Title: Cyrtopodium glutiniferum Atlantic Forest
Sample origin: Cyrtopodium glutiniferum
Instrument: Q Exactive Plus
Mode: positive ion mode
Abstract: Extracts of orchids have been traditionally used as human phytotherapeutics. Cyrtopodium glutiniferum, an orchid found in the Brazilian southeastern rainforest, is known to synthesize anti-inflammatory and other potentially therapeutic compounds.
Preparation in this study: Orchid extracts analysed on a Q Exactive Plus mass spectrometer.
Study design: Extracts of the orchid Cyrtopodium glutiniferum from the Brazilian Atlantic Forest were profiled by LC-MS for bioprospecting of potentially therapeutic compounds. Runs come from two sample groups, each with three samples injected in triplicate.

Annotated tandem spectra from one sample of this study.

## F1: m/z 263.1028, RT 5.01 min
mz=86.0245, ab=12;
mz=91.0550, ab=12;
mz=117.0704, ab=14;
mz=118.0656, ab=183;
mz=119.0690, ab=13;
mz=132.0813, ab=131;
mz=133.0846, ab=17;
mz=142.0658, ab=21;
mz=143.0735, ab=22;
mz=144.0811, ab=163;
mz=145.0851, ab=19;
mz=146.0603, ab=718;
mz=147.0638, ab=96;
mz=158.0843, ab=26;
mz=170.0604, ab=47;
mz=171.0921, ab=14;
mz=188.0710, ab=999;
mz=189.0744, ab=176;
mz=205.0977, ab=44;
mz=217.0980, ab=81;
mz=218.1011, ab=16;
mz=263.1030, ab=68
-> Ion C13H15N2O4+, likely [M+H]+ of C13H14N2O4; structure open. Likely class: Indoles and derivatives.
Ranked candidates for C13H14N2O4 [M+H]+: Konbamidin, O=C(O)CNC(Cc1c[nH]c2ccccc12)C(=O)O, p=0.30; other, p=0.70
Peak formulas, by exact mass: 118.0656: C8H8N+; 132.0813: C9H10N+; 144.0811: C10H10N+; 146.0603: C9H8NO+; 170.0604: C11H8NO+; 188.0710: C11H10NO2+; 205.0977: C11H13N2O2+; 217.0980: C12H13N2O2+; 263.1030: C13H15N2O4+ (precursor)

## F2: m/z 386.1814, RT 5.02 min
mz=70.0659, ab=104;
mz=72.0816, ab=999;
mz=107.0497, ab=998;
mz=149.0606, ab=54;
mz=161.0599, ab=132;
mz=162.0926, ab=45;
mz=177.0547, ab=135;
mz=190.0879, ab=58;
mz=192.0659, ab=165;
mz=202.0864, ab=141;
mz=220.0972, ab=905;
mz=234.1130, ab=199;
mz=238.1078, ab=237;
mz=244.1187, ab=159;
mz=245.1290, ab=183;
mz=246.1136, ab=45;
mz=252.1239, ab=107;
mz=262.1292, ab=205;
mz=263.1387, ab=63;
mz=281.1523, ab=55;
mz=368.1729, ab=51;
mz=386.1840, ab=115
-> The ion is C18H28NO8+.
Peak formulas, by exact mass: 70.0659: C4H8N+; 72.0816: C4H10N+; 107.0497: C7H7O+; 149.0606: C9H9O2+; 161.0599: C10H9O2+; 162.0926: C10H12NO+; 177.0547: C10H9O3+; 190.0879: C11H12NO2+; 192.0659: C10H10NO3+; 202.0864: C12H12NO2+; 220.0972: C12H14NO3+; 234.1130: C13H16NO3+; 238.1078: C12H16NO4+; 244.1187: C11H18NO5+; 252.1239: C13H18NO4+; 262.1292: C11H20NO6+; 368.1729: C18H26NO7+; 386.1840: C18H28NO8+ (precursor)

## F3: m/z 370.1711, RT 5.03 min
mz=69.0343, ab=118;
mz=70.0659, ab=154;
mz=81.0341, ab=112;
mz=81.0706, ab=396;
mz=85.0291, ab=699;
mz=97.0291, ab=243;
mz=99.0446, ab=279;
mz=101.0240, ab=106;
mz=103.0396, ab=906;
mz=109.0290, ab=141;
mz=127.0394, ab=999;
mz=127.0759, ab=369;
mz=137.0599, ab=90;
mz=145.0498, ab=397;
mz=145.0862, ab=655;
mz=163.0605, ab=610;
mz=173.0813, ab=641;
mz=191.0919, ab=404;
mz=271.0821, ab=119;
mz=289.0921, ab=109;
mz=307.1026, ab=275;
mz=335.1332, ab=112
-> Ion C14H28NO10+, likely [M+NH4]+ of C14H24O10; structure open.
Peak formulas, by exact mass: 69.0343: C4H5O+; 81.0341: C5H5O+; 81.0706: C6H9+; 85.0291: C4H5O2+; 97.0291: C5H5O2+; 99.0446: C5H7O2+; 101.0240: C4H5O3+; 103.0396: C4H7O3+; 109.0290: C6H5O2+; 127.0394: C6H7O3+; 127.0759: C7H11O2+; 137.0599: C8H9O2+; 145.0498: C6H9O4+; 145.0862: C7H13O3+; 163.0605: C6H11O5+; 173.0813: C8H13O4+; 191.0919: C8H15O5+; 271.0821: C12H15O7+; 289.0921: C12H17O8+

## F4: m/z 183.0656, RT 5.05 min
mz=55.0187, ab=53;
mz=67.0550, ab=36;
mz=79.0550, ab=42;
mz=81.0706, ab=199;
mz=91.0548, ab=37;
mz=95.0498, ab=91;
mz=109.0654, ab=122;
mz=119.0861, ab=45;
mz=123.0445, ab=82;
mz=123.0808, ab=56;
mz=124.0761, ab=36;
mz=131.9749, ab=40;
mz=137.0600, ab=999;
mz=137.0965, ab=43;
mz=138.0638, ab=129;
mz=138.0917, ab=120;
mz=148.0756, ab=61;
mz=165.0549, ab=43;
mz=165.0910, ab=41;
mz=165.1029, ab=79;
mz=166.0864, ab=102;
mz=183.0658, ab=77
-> Ion C9H11O4+, likely [M+H]+ of C9H10O4; structure open.
Peak formulas, by exact mass: 55.0187: C3H3O+; 79.0550: C6H7+; 81.0706: C6H9+; 95.0498: C6H7O+; 109.0654: C7H9O+; 123.0445: C7H7O2+; 137.0600: C8H9O2+; 165.0549: C9H9O3+; 183.0658: C9H11O4+ (precursor)

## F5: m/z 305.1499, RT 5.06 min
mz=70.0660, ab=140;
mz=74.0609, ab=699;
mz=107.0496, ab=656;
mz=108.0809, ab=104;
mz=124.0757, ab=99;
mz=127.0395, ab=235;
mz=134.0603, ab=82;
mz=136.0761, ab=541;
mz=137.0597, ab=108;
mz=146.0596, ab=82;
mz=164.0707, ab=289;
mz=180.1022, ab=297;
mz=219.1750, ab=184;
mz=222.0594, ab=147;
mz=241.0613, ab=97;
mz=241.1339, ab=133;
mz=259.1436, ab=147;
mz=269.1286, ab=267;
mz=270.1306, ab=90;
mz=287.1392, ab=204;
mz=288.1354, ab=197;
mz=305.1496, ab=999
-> The ion is C16H21N2O4+.
Peak formulas, by exact mass: 70.0660: C4H8N+; 74.0609: C3H8NO+; 107.0496: C7H7O+; 108.0809: C7H10N+; 124.0757: C7H10NO+; 127.0395: C6H7O3+; 134.0603: C8H8NO+; 136.0761: C8H10NO+; 137.0597: C8H9O2+; 164.0707: C9H10NO2+; 180.1022: C10H14NO2+; 241.1339: C15H17N2O+; 305.1496: C16H21N2O4+ (precursor)

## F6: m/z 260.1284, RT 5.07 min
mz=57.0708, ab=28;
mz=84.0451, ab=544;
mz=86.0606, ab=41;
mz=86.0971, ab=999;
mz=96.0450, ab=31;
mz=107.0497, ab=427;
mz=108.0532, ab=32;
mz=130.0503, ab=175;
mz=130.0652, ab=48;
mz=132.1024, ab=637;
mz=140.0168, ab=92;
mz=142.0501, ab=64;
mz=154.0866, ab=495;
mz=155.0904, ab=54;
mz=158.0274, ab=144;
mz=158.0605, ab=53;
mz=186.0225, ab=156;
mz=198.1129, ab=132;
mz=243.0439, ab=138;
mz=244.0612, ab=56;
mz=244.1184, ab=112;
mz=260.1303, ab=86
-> The ion is C15H18NO3+.
Peak formulas, by exact mass: 84.0451: C4H6NO+; 86.0606: C4H8NO+; 86.0971: C5H12N+; 107.0497: C7H7O+; 130.0503: C5H8NO3+; 130.0652: C9H8N+; 142.0501: C6H8NO3+; 154.0866: C8H12NO2+; 158.0605: C10H8NO+; 260.1303: C15H18NO3+ (precursor)

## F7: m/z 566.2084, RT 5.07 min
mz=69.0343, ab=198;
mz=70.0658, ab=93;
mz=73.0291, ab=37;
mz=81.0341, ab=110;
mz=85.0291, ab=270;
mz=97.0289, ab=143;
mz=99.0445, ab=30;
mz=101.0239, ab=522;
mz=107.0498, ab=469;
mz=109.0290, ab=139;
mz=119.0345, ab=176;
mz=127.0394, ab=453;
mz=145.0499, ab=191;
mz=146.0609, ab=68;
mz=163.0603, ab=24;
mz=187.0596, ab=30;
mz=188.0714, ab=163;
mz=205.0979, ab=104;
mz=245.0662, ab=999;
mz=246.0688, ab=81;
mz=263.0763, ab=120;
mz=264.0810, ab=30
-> Ion C23H36NO15+, likely [M+NH4]+ of C23H32O15; structure open. Likely class: Saccharolipids.
Peak formulas, by exact mass: 69.0343: C4H5O+; 81.0341: C5H5O+; 85.0291: C4H5O2+; 97.0289: C5H5O2+; 101.0239: C4H5O3+; 107.0498: C7H7O+; 109.0290: C6H5O2+; 119.0345: C4H7O4+; 127.0394: C6H7O3+; 145.0499: C6H9O4+; 188.0714: C11H10NO2+; 245.0662: C10H13O7+; 263.0763: C10H15O8+

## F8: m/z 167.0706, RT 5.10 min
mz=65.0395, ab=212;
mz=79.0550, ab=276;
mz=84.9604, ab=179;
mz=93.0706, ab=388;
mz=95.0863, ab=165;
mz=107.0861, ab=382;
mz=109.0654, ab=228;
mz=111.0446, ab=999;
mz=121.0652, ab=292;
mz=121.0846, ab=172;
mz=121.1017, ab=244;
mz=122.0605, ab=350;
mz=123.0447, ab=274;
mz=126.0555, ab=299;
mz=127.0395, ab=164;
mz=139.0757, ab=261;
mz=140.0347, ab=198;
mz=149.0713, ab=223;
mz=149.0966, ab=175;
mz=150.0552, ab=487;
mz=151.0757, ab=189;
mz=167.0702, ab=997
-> The ion is C9H11O3+.
Peak formulas, by exact mass: 65.0395: C5H5+; 79.0550: C6H7+; 93.0706: C7H9+; 95.0863: C7H11+; 109.0654: C7H9O+; 111.0446: C6H7O2+; 121.0652: C8H9O+; 123.0447: C7H7O2+; 127.0395: C6H7O3+; 139.0757: C8H11O2+; 167.0702: C9H11O3+ (precursor)

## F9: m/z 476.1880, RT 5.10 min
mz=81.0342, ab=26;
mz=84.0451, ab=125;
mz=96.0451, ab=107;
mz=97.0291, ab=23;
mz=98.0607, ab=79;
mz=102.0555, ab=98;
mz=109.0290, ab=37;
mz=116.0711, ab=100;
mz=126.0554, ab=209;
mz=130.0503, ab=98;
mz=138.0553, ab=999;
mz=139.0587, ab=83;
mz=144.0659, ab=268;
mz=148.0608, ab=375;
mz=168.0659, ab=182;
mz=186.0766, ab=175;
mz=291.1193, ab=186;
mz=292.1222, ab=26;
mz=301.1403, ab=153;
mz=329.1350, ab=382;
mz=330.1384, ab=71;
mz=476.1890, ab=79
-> Formula C19H29N3O11, ion [M+H]+. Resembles (anNAM)-Ae (CC(=O)NC1C2OCC(O2)C(O)C1OC(C)C(=O)NC(C)C(=O)NC(CCC(=O)O)C(=O)O) but not peak for peak; possibly an isomer.
Peak formulas, by exact mass: 98.0607: C5H8NO+; 102.0555: C4H8NO2+; 116.0711: C5H10NO2+; 126.0554: C6H8NO2+; 130.0503: C5H8NO3+; 138.0553: C7H8NO2+; 144.0659: C6H10NO3+; 148.0608: C5H10NO4+; 168.0659: C8H10NO3+; 186.0766: C8H12NO4+; 301.1403: C13H21N2O6+; 329.1350: C14H21N2O7+; 476.1890: C19H30N3O11+ (precursor)

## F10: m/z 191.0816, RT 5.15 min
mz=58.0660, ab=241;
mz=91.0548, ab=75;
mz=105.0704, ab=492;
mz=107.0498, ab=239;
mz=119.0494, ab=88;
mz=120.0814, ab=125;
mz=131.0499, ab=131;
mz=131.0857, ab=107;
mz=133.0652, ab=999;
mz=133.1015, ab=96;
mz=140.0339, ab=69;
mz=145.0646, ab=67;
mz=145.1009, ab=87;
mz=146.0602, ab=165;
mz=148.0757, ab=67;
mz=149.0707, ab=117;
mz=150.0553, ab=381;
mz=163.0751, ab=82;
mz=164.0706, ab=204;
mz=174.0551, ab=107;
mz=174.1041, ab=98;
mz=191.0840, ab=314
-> The ion is C10H11N2O2+.
Peak formulas, by exact mass: 91.0548: C7H7+; 105.0704: C8H9+; 107.0498: C7H7O+; 119.0494: C8H7O+; 120.0814: C8H10N+; 131.0499: C9H7O+; 133.0652: C9H9O+; 146.0602: C9H8NO+; 148.0757: C9H10NO+; 149.0707: C8H9N2O+; 150.0553: C8H8NO2+; 164.0706: C9H10NO2+; 174.0551: C10H8NO2+; 191.0840: C10H11N2O2+ (precursor)

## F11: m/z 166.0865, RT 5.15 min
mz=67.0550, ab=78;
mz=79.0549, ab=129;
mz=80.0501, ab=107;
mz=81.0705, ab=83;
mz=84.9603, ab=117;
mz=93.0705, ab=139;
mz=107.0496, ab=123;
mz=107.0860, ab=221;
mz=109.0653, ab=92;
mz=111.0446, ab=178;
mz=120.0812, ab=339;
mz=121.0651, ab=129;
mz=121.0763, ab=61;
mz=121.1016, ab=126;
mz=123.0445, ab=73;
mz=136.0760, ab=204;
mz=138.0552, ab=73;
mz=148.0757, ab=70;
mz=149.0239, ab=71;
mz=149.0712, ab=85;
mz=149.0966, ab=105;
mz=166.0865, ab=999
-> The ion is C9H12NO2+.
Peak formulas, by exact mass: 67.0550: C5H7+; 79.0549: C6H7+; 80.0501: C5H6N+; 81.0705: C6H9+; 93.0705: C7H9+; 107.0496: C7H7O+; 107.0860: C8H11+; 109.0653: C7H9O+; 111.0446: C6H7O2+; 120.0812: C8H10N+; 121.0651: C8H9O+; 123.0445: C7H7O2+; 136.0760: C8H10NO+; 138.0552: C7H8NO2+; 148.0757: C9H10NO+; 166.0865: C9H12NO2+ (precursor)

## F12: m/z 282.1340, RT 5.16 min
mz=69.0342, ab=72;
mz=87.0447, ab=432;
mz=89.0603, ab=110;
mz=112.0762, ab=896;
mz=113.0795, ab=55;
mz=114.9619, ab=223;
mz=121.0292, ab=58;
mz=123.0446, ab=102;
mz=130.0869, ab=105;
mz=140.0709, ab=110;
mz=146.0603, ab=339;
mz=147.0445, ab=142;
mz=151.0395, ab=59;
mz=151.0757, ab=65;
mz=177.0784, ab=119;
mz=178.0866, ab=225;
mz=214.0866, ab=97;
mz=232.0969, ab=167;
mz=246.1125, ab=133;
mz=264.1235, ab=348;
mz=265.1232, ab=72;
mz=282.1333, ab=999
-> Ion C14H20NO5+, likely [M+H]+ of C14H19NO5; structure open.
Peak formulas, by exact mass: 69.0342: C4H5O+; 87.0447: C4H7O2+; 89.0603: C4H9O2+; 112.0762: C6H10NO+; 121.0292: C7H5O2+; 123.0446: C7H7O2+; 130.0869: C6H12NO2+; 140.0709: C7H10NO2+; 146.0603: C9H8NO+; 147.0445: C9H7O2+; 151.0395: C8H7O3+; 151.0757: C9H11O2+; 177.0784: C10H11NO2+•; 178.0866: C10H12NO2+; 214.0866: C13H12NO2+; 232.0969: C13H14NO3+; 264.1235: C14H18NO4+; 282.1333: C14H20NO5+ (precursor)
